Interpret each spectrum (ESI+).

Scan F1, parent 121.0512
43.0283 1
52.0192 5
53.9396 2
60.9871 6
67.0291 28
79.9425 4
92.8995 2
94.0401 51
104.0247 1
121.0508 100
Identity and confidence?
Purine, C5H4N4, [M+H]+, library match (level 2). SMILES c1ncc2nc[nH]c2n1. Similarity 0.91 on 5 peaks.
Peak assignments: 67.0291 C3H3N2+ loss of C2H2N2 | 94.0401 C4H4N3+ loss of HCN | 121.0508 C5H5N4+ (precursor)

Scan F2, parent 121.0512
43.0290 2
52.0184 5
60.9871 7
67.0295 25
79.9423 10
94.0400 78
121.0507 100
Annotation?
[M+H]+, C5H4N4, c1ncnc2[nH]cnc12, Purine [level 2]. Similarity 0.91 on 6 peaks.
Peak assignments: 52.0184 C3H2N+ loss of C2H3N3 | 67.0295 C3H3N2+ loss of C2H2N2 | 94.0400 C4H4N3+ loss of HCN | 121.0507 C5H5N4+ (precursor)

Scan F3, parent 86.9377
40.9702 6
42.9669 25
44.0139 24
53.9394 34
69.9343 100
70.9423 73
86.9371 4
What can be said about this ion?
Unknown.

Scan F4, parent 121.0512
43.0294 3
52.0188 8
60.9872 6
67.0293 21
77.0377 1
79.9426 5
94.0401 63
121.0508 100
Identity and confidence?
[M+H]+, C5H4N4, c1ncc2nc[nH]c2n1, Purine [level 2]. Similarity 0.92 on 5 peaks.
Peak assignments: 52.0188 C3H2N+ loss of C2H3N3 | 67.0293 C3H3N2+ loss of C2H2N2 | 94.0401 C4H4N3+ loss of HCN | 121.0508 C5H5N4+ (precursor)

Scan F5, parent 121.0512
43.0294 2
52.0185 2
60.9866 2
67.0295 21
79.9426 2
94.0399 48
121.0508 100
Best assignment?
[M+H]+, C5H4N4, c1ncc2nc[nH]c2n1, Purine [level 2]. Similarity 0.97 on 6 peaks.
Peak assignments: 52.0185 C3H2N+ loss of C2H3N3 | 67.0295 C3H3N2+ loss of C2H2N2 | 94.0399 C4H4N3+ loss of HCN | 121.0508 C5H5N4+ (precursor)

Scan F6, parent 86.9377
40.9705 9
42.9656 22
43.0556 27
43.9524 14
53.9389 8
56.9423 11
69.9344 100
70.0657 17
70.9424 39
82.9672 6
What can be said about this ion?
Unassigned.

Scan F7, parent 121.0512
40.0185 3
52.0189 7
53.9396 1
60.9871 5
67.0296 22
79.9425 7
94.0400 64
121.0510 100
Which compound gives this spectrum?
Putatively Purine (C5H4N4, [M+H]+): [nH]1cnc2cncnc12. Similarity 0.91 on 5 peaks.
Peak assignments: 40.0185 C2H2N+ loss of C3H3N3 | 52.0189 C3H2N+ loss of C2H3N3 | 67.0296 C3H3N2+ loss of C2H2N2 | 94.0400 C4H4N3+ loss of HCN | 121.0510 C5H5N4+ (precursor)

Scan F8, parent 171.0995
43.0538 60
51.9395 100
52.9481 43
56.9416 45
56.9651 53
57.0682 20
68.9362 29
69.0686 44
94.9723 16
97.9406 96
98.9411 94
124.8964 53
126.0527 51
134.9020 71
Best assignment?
Not annotated.

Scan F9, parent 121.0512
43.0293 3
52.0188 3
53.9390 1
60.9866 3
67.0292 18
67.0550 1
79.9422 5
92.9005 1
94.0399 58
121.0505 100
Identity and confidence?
Level 2: Purine | C5H4N4 | [M+H]+ | c1ncc2nc[nH]c2n1. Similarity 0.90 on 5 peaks.
Peak assignments: 52.0188 C3H2N+ loss of C2H3N3 | 67.0292 C3H3N2+ loss of C2H2N2 | 94.0399 C4H4N3+ loss of HCN | 121.0505 C5H5N4+ (precursor)

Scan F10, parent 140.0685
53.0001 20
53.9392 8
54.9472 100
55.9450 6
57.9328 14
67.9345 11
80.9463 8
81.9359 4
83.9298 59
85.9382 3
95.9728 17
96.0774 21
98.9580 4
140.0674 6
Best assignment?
Not annotated.

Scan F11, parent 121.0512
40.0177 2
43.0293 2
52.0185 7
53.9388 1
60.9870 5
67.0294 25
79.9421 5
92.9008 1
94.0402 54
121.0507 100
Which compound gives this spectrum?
Putatively Purine (C5H4N4, [M+H]+): c1ncc2nc[nH]c2n1. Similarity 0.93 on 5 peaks.
Peak assignments: 40.0177 C2H2N+ loss of C3H3N3 | 52.0185 C3H2N+ loss of C2H3N3 | 67.0294 C3H3N2+ loss of C2H2N2 | 94.0402 C4H4N3+ loss of HCN | 121.0507 C5H5N4+ (precursor)

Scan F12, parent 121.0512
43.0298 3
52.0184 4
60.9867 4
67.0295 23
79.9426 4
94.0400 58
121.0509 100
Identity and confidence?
[M+H]+, C5H4N4, c1ncc2nc[nH]c2n1, Purine [level 2]. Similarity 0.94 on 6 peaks.
Peak assignments: 52.0184 C3H2N+ loss of C2H3N3 | 67.0295 C3H3N2+ loss of C2H2N2 | 94.0400 C4H4N3+ loss of HCN | 121.0509 C5H5N4+ (precursor)

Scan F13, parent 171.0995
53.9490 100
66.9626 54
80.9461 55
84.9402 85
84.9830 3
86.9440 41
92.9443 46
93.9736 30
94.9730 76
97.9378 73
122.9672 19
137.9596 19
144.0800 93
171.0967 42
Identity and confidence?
No annotation.

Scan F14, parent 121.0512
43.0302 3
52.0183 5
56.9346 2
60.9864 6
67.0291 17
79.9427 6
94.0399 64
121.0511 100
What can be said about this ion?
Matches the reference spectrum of Purine. Formula C5H4N4, ion [M+H]+, structure c1ncc2nc[nH]c2n1. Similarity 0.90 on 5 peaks.
Peak assignments: 52.0183 C3H2N+ loss of C2H3N3 | 67.0291 C3H3N2+ loss of C2H2N2 | 94.0399 C4H4N3+ loss of HCN | 121.0511 C5H5N4+ (precursor)

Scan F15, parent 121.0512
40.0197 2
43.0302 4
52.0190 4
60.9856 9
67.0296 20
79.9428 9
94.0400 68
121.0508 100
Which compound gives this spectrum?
Purine, C5H4N4, [M+H]+, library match (level 2). SMILES c12ncncc1nc[nH]2. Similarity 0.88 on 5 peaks.
Peak assignments: 52.0190 C3H2N+ loss of C2H3N3 | 67.0296 C3H3N2+ loss of C2H2N2 | 94.0400 C4H4N3+ loss of HCN | 121.0508 C5H5N4+ (precursor)

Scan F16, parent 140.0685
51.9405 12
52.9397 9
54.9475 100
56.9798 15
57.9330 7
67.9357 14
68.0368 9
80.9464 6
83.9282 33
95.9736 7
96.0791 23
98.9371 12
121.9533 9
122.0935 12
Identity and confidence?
No annotation.

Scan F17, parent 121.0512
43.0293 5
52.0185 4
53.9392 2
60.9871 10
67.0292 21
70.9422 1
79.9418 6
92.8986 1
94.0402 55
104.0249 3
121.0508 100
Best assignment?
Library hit: Purine; C5H4N4; [M+H]+; c1ncc2nc[nH]c2n1. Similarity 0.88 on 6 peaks.
Peak assignments: 52.0185 C3H2N+ loss of C2H3N3 | 67.0292 C3H3N2+ loss of C2H2N2 | 94.0402 C4H4N3+ loss of HCN | 121.0508 C5H5N4+ (precursor)

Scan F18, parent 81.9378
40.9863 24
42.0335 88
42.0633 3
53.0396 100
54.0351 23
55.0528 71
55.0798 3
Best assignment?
No annotation.

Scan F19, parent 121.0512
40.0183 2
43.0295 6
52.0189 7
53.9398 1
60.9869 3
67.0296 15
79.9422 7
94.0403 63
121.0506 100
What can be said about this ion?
Level 2: Purine | C5H4N4 | [M+H]+ | n1c[nH]c2ncncc12. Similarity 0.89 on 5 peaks.
Peak assignments: 40.0183 C2H2N+ loss of C3H3N3 | 52.0189 C3H2N+ loss of C2H3N3 | 67.0296 C3H3N2+ loss of C2H2N2 | 94.0403 C4H4N3+ loss of HCN | 121.0506 C5H5N4+ (precursor)

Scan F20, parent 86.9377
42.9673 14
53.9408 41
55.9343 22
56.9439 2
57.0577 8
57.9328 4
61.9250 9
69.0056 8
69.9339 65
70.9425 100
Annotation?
Unassigned.

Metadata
Organism or sample type: Homo sapiens
Mass spectrometer: 6545 Q-TOF LC/MS
Sample: dose: 25 uL injection
Title: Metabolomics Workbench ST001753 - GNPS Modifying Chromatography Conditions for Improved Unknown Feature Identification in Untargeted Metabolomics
